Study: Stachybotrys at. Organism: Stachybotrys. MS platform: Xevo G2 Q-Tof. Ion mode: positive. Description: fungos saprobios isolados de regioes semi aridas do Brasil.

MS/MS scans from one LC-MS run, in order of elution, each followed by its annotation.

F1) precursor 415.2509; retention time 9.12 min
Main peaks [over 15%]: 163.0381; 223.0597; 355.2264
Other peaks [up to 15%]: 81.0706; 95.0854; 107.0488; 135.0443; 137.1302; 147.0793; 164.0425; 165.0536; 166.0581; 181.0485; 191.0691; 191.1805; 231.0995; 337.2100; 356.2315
C25H35O5+; most likely C25H34O5 as [M+H]+. No structure assigned. (p = 0.84).
Chance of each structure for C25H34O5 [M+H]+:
- CC(=O)OCc1cc(O)c(CC=C(C)CCC=C(C)CCC=C(C)C)c(O)c1C=O (in silico) 0.13
- CC(=O)OCc1cc(O)c2c(c1C=O)OC1(C2)C(C)CCC2C(C)(C)CCCC21C (in silico) 0.04
- none of these 0.83
Peaks:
- 81.0706 C6H9+
- 95.0854 C7H11+
- 107.0488 C7H7O+
- 135.0443 C8H7O2+
- 163.0381 C9H7O3+
- 165.0536 C9H9O3+
- 181.0485 C9H9O4+
- 191.0691 C11H11O3+
- 223.0597 C11H11O5+
- 355.2264 C23H31O3+ (C2H4O2 lost)

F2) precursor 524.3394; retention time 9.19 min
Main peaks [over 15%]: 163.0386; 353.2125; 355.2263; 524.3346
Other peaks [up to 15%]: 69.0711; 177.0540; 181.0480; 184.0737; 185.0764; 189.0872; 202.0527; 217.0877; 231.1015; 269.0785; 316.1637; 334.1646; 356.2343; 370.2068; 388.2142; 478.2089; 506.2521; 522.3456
Unassigned.

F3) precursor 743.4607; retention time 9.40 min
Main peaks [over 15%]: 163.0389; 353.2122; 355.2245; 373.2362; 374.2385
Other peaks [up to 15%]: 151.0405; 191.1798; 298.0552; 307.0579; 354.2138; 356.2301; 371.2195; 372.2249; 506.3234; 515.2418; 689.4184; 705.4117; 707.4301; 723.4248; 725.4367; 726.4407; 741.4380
Not annotated.

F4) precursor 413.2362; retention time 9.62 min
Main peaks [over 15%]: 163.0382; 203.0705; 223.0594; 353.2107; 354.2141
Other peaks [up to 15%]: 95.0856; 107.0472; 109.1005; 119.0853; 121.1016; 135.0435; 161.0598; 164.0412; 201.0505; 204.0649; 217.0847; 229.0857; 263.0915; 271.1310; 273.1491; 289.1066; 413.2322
Composition C25H33O5+; not identified further. (p = 1.00).
Peaks:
- 95.0856 C7H11+
- 109.1005 C8H13+
- 119.0853 C9H11+
- 121.1016 C9H13+
- 135.0435 C8H7O2+
- 161.0598 C10H9O2+
- 163.0382 C9H7O3+
- 203.0705 C12H11O3+
- 217.0847 C13H13O3+
- 223.0594 C11H11O5+
- 229.0857 C14H13O3+
- 263.0915 C14H15O5+
- 271.1310 C17H19O3+
- 273.1491 C17H21O3+
- 289.1066 C16H17O5+
- 353.2107 C23H29O3+ (C2H4O2 lost)
- 413.2322 C25H33O5+ (precursor)

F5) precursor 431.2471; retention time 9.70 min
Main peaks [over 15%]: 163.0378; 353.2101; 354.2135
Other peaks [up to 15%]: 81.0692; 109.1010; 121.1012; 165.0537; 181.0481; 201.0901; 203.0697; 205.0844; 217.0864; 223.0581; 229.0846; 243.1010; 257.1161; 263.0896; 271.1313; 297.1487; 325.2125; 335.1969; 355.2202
C25H35O6+; most likely C25H34O6 as [M+H]+. No structure assigned. (p = 0.91).
Peaks:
- 81.0692 C6H9+
- 109.1010 C8H13+
- 163.0378 C9H7O3+
- 203.0697 C12H11O3+
- 205.0844 C12H13O3+
- 217.0864 C13H13O3+
- 223.0581 C11H11O5+
- 229.0846 C14H13O3+
- 243.1010 C15H15O3+
- 257.1161 C16H17O3+
- 263.0896 C14H15O5+
- 271.1313 C17H19O3+
- 297.1487 C19H21O3+
- 353.2101 C23H29O3+ (C2H6O3 lost)

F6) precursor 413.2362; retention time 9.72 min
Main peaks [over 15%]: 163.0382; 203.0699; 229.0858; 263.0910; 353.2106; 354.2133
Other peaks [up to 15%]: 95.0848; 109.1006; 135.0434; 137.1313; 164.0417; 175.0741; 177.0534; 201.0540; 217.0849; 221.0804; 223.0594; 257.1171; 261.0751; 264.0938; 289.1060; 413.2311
Composition C25H33O5+; not identified further. (p = 1.00).
Peaks:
- 95.0848 C7H11+
- 109.1006 C8H13+
- 135.0434 C8H7O2+
- 137.1313 C10H17+
- 163.0382 C9H7O3+
- 175.0741 C11H11O2+
- 177.0534 C10H9O3+
- 201.0540 C12H9O3+
- 203.0699 C12H11O3+
- 217.0849 C13H13O3+
- 221.0804 C12H13O4+
- 223.0594 C11H11O5+
- 229.0858 C14H13O3+
- 257.1171 C16H17O3+
- 261.0751 C14H13O5+
- 263.0910 C14H15O5+
- 289.1060 C16H17O5+
- 353.2106 C23H29O3+ (C2H4O2 lost)
- 413.2311 C25H33O5+ (precursor)

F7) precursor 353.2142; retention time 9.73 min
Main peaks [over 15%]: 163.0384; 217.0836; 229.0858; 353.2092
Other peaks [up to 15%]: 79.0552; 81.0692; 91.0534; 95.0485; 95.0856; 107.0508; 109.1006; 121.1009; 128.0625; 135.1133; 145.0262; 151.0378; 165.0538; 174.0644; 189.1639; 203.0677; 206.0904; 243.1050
Composition C23H29O3+; not identified further. (p = 0.96).
Peaks:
- 81.0692 C6H9+
- 91.0534 C7H7+
- 95.0485 C6H7O+
- 95.0856 C7H11+
- 109.1006 C8H13+
- 121.1009 C9H13+
- 151.0378 C8H7O3+
- 163.0384 C9H7O3+
- 165.0538 C9H9O3+
- 189.1639 C14H21+
- 229.0858 C14H13O3+
- 353.2092 C23H29O3+ (precursor)

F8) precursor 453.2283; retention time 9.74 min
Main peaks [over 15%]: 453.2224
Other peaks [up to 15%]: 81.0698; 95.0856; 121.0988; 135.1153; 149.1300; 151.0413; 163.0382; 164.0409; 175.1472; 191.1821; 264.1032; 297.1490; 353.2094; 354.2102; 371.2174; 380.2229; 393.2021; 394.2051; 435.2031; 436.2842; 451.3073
Composition C25H34NaO6+; not identified further. (p = 0.97).
Peaks:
- 81.0698 C6H9+
- 95.0856 C7H11+
- 163.0382 C9H7O3+
- 175.1472 C13H19+
- 297.1490 C19H21O3+
- 371.2174 C21H32NaO4+ (C4H2O2 lost)
- 393.2021 C23H30NaO4+ (C2H4O2 lost)
- 453.2224 C25H34NaO6+ (precursor)

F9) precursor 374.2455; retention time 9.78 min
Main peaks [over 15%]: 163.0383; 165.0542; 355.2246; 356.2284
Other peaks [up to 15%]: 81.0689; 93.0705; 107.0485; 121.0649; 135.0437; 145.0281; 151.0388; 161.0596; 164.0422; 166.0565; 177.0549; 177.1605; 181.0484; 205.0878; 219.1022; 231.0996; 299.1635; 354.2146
Unassigned.

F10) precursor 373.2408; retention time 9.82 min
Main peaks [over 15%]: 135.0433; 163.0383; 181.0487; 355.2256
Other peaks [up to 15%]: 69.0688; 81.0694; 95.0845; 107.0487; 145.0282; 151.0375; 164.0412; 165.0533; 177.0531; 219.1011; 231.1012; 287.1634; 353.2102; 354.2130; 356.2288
Composition C23H33O4+; not identified further. Class: Prenol lipids. (p = 1.00).
Peaks:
- 81.0694 C6H9+
- 107.0487 C7H7O+
- 135.0433 C8H7O2+
- 145.0282 C9H5O2+
- 163.0383 C9H7O3+
- 165.0533 C9H9O3+
- 181.0487 C9H9O4+
- 231.1012 C14H15O3+
- 355.2256 C23H31O3+ (H2O lost)

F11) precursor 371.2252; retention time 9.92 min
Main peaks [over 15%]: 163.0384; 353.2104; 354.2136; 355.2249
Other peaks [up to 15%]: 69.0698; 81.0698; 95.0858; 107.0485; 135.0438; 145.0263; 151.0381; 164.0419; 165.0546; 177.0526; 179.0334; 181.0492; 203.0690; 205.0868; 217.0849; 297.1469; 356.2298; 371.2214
Composition C23H31O4+; not identified further. (p = 1.00).
Peaks:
- 69.0698 C5H9+
- 81.0698 C6H9+
- 95.0858 C7H11+
- 107.0485 C7H7O+
- 135.0438 C8H7O2+
- 151.0381 C8H7O3+
- 163.0384 C9H7O3+
- 165.0546 C9H9O3+
- 179.0334 C9H7O4+
- 181.0492 C9H9O4+
- 203.0690 C12H11O3+
- 205.0868 C12H13O3+
- 217.0849 C13H13O3+
- 297.1469 C19H21O3+ (C4H10O lost)
- 353.2104 C23H29O3+ (H2O lost)
- 371.2214 C23H31O4+ (precursor)

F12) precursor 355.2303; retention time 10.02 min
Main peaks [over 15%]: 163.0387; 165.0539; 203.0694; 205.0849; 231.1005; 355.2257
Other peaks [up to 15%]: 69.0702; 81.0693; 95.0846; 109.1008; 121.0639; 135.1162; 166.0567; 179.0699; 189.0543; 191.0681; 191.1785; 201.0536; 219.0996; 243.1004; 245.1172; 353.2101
Composition C23H31O3+; not identified further. (p = 1.00).
Peaks:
- 69.0702 C5H9+
- 81.0693 C6H9+
- 95.0846 C7H11+
- 109.1008 C8H13+
- 121.0639 C8H9O+
- 135.1162 C10H15+
- 163.0387 C9H7O3+
- 165.0539 C9H9O3+
- 179.0699 C10H11O3+
- 189.0543 C11H9O3+
- 191.1785 C14H23+
- 201.0536 C12H9O3+
- 203.0694 C12H11O3+
- 205.0849 C12H13O3+
- 219.0996 C13H15O3+
- 231.1005 C14H15O3+
- 243.1004 C15H15O3+
- 245.1172 C15H17O3+
- 355.2257 C23H31O3+ (precursor)

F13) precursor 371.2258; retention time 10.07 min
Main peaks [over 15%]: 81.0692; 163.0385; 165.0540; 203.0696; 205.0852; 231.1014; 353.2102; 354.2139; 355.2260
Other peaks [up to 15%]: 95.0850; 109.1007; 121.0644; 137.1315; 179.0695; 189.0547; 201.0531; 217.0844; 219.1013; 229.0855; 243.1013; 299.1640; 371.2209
Composition C23H31O4+; not identified further. (p = 1.00).
Chance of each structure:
- Daurichromenic acid, CC(C)=CCCC(C)=CCCC1(C)C=Cc2c(cc(C)c(C(=O)O)c2O)O1 as [M+H]+ 0.10
- CC(C)=CCCC(C)=CCCC1(C)Oc2c(C=O)c(CO)cc(O)c2CC1O as [M+H-H2O]+ 0.10
- none of these 0.80
Peaks:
- 81.0692 C6H9+
- 95.0850 C7H11+
- 109.1007 C8H13+
- 121.0644 C8H9O+
- 137.1315 C10H17+
- 163.0385 C9H7O3+
- 165.0540 C9H9O3+
- 179.0695 C10H11O3+
- 189.0547 C11H9O3+
- 201.0531 C12H9O3+
- 203.0696 C12H11O3+
- 205.0852 C12H13O3+
- 217.0844 C13H13O3+
- 219.1013 C13H15O3+
- 229.0855 C14H13O3+
- 231.1014 C14H15O3+
- 243.1013 C15H15O3+
- 299.1640 C19H23O3+ (C4H8O lost)
- 353.2102 C23H29O3+ (H2O lost)
- 371.2209 C23H31O4+ (precursor)

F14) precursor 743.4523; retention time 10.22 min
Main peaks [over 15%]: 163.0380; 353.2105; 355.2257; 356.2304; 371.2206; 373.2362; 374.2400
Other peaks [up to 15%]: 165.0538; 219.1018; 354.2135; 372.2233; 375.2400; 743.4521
Unknown.

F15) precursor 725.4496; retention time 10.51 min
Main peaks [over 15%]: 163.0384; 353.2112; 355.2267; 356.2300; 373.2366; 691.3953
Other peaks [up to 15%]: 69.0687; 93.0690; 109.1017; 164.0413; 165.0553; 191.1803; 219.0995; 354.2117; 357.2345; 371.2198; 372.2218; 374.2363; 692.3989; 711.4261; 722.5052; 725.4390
Not annotated.

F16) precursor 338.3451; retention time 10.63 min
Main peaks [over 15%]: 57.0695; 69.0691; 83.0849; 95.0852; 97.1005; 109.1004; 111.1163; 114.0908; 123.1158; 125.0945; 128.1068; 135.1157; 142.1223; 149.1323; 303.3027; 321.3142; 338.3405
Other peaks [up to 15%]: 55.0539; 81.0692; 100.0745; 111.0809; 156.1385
Lipid FA 22:1 amide (C22H43NO, [M+H]+), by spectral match. Double-bond position and branching are not determined.
Peaks:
- 55.0539 C4H7+
- 57.0695 C4H9+
- 69.0691 C5H9+
- 81.0692 C6H9+
- 83.0849 C6H11+
- 95.0852 C7H11+
- 97.1005 C7H13+
- 100.0745 C5H10NO+
- 109.1004 C8H13+
- 111.0809 C7H11O+
- 111.1163 C8H15+
- 114.0908 C6H12NO+
- 123.1158 C9H15+
- 128.1068 C7H14NO+
- 135.1157 C10H15+
- 142.1223 C8H16NO+
- 149.1323 C11H17+
- 156.1385 C9H18NO+
- 303.3027 C22H39+ (H2O + NH3 lost)
- 321.3142 C22H41O+ (NH3 lost)
- 338.3405 C22H44NO+ (precursor)

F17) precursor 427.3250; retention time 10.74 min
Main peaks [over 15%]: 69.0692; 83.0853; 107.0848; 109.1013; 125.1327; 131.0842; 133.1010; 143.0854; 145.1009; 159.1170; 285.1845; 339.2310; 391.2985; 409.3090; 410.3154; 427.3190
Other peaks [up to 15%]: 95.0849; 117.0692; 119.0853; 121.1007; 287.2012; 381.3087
Composition C28H43O3+; not identified further. (p = 1.00).
Chance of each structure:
- CC(C)C(C)C=CC(C)C1CCC2(OO)C3=CC(=O)C4CC(O)CCC4(C)C3CCC12C as [M+H-H2O]+ 0.05
- 5,8-Epidioxyergosta-6,9(11),22-trien-3-ol, CC(C)C(C)C=CC(C)C1CCC2C34C=CC5(CC(O)CCC5(C)C3=CCC12C)OO4 as [M+H]+ 0.05
- 3beta,5alpha,9alpha-trihydroxyergosta-7,22-dien-6-one, CC(C)C(C)C=CC(C)C1CCC2C3=CC(=O)C4(O)CC(O)CCC4(C)C3(O)CCC21C as [M+H-H2O]+ 0.04
- none of these 0.86
Peaks:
- 69.0692 C5H9+
- 83.0853 C6H11+
- 95.0849 C7H11+
- 107.0848 C8H11+
- 109.1013 C8H13+
- 117.0692 C9H9+
- 119.0853 C9H11+
- 121.1007 C9H13+
- 125.1327 C9H17+
- 131.0842 C10H11+
- 133.1010 C10H13+
- 143.0854 C11H11+
- 145.1009 C11H13+
- 159.1170 C12H15+
- 285.1845 C19H25O2+
- 287.2012 C19H27O2+
- 339.2310 C23H31O2+ (C5H12O lost)
- 391.2985 C28H39O+ (2 H2O lost)
- 409.3090 C28H41O2+ (H2O lost)
- 410.3154 C28H42O2+•
- 427.3190 C28H43O3+ (precursor)

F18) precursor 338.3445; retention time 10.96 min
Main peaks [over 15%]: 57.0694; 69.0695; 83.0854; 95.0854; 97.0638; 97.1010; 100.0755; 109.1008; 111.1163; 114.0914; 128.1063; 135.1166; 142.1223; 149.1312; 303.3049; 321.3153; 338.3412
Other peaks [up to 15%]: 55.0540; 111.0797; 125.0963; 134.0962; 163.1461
Lipid FA 22:1 amide (C22H43NO, [M+H]+), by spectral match. Double-bond position and branching are not determined.
Peaks:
- 55.0540 C4H7+
- 57.0694 C4H9+
- 69.0695 C5H9+
- 83.0854 C6H11+
- 95.0854 C7H11+
- 97.0638 C6H9O+
- 97.1010 C7H13+
- 100.0755 C5H10NO+
- 109.1008 C8H13+
- 111.0797 C7H11O+
- 111.1163 C8H15+
- 114.0914 C6H12NO+
- 125.0963 C8H13O+
- 128.1063 C7H14NO+
- 135.1166 C10H15+
- 142.1223 C8H16NO+
- 149.1312 C11H17+
- 303.3049 C22H39+ (H2O + NH3 lost)
- 321.3153 C22H41O+ (NH3 lost)
- 338.3412 C22H44NO+ (precursor)

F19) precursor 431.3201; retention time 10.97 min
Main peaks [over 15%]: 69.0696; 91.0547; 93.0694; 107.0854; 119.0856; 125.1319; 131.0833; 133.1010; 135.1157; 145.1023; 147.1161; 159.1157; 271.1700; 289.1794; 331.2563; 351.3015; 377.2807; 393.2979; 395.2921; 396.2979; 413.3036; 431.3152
C27H43O4+; most likely C27H42O4 as [M+H]+. No structure assigned. (p = 0.91).
Peaks:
- 69.0696 C5H9+
- 91.0547 C7H7+
- 93.0694 C7H9+
- 107.0854 C8H11+
- 119.0856 C9H11+
- 125.1319 C9H17+
- 133.1010 C10H13+
- 135.1157 C10H15+
- 147.1161 C11H15+
- 159.1157 C12H15+
- 271.1700 C18H23O2+
- 289.1794 C18H25O3+
- 351.3015 C26H39+ (CH4O4 lost)
- 377.2807 C27H37O+ (3 H2O lost)
- 393.2979 C24H41O4+ (C3H2 lost)
- 395.2921 C27H39O2+ (2 H2O lost)
- 413.3036 C27H41O3+ (H2O lost)
- 431.3152 C27H43O4+ (precursor)

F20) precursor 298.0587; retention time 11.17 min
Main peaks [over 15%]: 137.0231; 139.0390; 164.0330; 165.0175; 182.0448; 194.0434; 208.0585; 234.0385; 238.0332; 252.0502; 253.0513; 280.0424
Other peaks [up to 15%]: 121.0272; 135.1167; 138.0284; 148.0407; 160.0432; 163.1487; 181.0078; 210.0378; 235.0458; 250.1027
Composition C12H12NO8+; not identified further. (p = 0.99).
Peaks:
- 121.0272 C7H5O2+
- 137.0231 C7H5O3+
- 139.0390 C7H7O3+
- 164.0330 C8H6NO3+
- 165.0175 C8H5O4+
- 182.0448 C8H8NO4+
- 194.0434 C9H8NO4+
- 210.0378 C9H8NO5+ (C3H4O3 lost)
- 234.0385 C11H8NO5+ (CH2O2 + H2O lost)
- 238.0332 C10H8NO6+ (C2H4O2 lost)
- 252.0502 C11H10NO6+ (CH2O2 lost)
